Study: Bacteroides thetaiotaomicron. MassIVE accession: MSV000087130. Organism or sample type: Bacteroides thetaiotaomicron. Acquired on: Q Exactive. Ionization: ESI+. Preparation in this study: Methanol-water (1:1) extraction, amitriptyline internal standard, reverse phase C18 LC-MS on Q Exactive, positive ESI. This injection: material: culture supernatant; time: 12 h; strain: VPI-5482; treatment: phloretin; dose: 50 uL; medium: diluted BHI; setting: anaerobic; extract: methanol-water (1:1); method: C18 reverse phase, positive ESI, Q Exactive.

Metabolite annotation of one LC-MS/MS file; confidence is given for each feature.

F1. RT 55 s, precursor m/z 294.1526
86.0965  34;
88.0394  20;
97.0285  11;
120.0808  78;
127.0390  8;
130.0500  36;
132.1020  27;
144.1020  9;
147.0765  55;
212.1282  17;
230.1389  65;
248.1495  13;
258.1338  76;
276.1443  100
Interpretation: C12H24NO7+; most likely C12H23NO7 as [M+H]+. No structure assigned. Class: Carboxylic acids and derivatives.
Candidates for C12H23NO7 [M+H]+, with the chance of each: CC(C)CC(NC(C=O)C(O)C(O)C(O)CO)C(=O)O, p=7%; CC(C)CC(NCC(=O)C(O)C(O)C(O)CO)C(=O)O, p=6%; other, p=87%
Peak assignments: 276.1443 C12H22NO6+ (loss of H2O); 258.1338 C12H20NO5+ (loss of 2 H2O); 248.1495 C11H22NO5+ (loss of CH2O2); 230.1389 C11H20NO4+ (loss of CH2O2 + H2O); 212.1282 C11H18NO3+ (loss of CH6O4); 144.1020 C7H14NO2+; 132.1020 C6H14NO2+; 130.0500 C5H8NO3+; 127.0390 C6H7O3+; 120.0808 C8H10N+; 97.0285 C5H5O2+; 88.0394 C3H6NO2+; 86.0965 C5H12N+

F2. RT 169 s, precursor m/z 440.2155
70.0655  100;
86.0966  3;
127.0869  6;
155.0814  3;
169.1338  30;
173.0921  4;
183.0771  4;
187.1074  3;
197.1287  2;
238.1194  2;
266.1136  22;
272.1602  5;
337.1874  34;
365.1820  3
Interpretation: C19H30N5O7+; most likely C19H29N5O7 as [M+H]+. No structure assigned. Class: Polypeptides.
Candidates for C19H29N5O7 [M+H]+, with the chance of each: CC(C)C(NC(=O)C1CCCN1C(=O)CNC(=O)C1CCC(=O)N1)C(=O)NCC(=O)O (in silico), p=22%; other, p=78%
Peak assignments: 337.1874 C16H25N4O4+; 272.1602 C12H22N3O4+; 266.1136 C12H16N3O4+; 169.1338 C9H17N2O+; 127.0869 C6H11N2O+; 70.0655 C4H8N+

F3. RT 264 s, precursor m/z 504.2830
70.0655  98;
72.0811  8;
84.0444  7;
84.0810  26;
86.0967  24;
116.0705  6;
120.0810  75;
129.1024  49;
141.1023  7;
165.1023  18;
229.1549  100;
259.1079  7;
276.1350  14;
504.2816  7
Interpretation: C25H38N5O6+; most likely C25H37N5O6 as [M+H]+. No structure assigned.
Peak assignments: 504.2816 C25H38N5O6+ precursor; 276.1350 C14H18N3O3+; 259.1079 C14H15N2O3+; 229.1549 C11H21N2O3+; 165.1023 C9H13N2O+; 141.1023 C7H13N2O+; 129.1024 C6H13N2O+; 120.0810 C8H10N+; 116.0705 C5H10NO2+; 86.0967 C5H12N+; 84.0810 C5H10N+; 84.0444 C4H6NO+; 72.0811 C4H10N+; 70.0655 C4H8N+

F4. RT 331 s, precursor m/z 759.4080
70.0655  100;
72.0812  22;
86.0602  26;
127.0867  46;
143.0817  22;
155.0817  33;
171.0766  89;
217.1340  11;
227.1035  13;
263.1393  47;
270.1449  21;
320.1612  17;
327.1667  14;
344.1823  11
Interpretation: Formula only (level 4): ion C28H63N4O19+; adduct uncertain.
Peak assignments: 344.1823 C15H26N3O6+; 320.1612 C16H22N3O4+; 270.1449 C12H20N3O4+; 263.1393 C14H19N2O3+; 227.1035 C10H15N2O4+; 217.1340 C13H17N2O+; 171.0766 C7H11N2O3+; 155.0817 C7H11N2O2+; 143.0817 C6H11N2O2+; 127.0867 C6H11N2O+; 86.0602 C4H8NO+; 72.0812 C4H10N+; 70.0655 C4H8N+

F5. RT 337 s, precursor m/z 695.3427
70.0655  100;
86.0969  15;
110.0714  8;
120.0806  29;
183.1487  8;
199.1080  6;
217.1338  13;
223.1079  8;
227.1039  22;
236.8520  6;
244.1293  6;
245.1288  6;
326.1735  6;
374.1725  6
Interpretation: C35H47N6O9+; most likely C35H46N6O9 as [M+H]+. No structure assigned. Class: Polypeptides.
Candidates for C35H46N6O9 [M+H]+, with the chance of each: CC(C)C(NC(=O)C(CCC(=O)O)NC(=O)C1CCCN1C(=O)C(N)Cc1ccccc1)C(=O)NC(Cc1ccccc1)C(=O)NCC(=O)O (in silico), p=20%; other, p=80%
Peak assignments: 374.1725 C19H24N3O5+; 245.1288 C14H17N2O2+; 244.1293 C10H18N3O4+; 223.1079 C11H15N2O3+; 217.1338 C13H17N2O+; 199.1080 C9H15N2O3+; 183.1487 C10H19N2O+; 120.0806 C8H10N+; 110.0714 C5H8N3+; 86.0969 C5H12N+; 70.0655 C4H8N+

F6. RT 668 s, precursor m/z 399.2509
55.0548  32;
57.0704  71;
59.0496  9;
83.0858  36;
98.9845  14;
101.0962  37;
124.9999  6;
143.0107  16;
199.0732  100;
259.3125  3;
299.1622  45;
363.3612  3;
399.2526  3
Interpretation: The ion is C18H40O7P+. Class: Organic phosphoric acids and derivatives.
Peak assignments: 399.2526 C18H40O7P+ precursor; 299.1622 C12H28O6P+; 199.0732 C6H16O5P+; 143.0107 C2H8O5P+; 124.9999 C2H6O4P+; 101.0962 C6H13O+; 98.9845 H4O4P+; 83.0858 C6H11+; 59.0496 C3H7O+; 57.0704 C4H9+; 55.0548 C4H7+
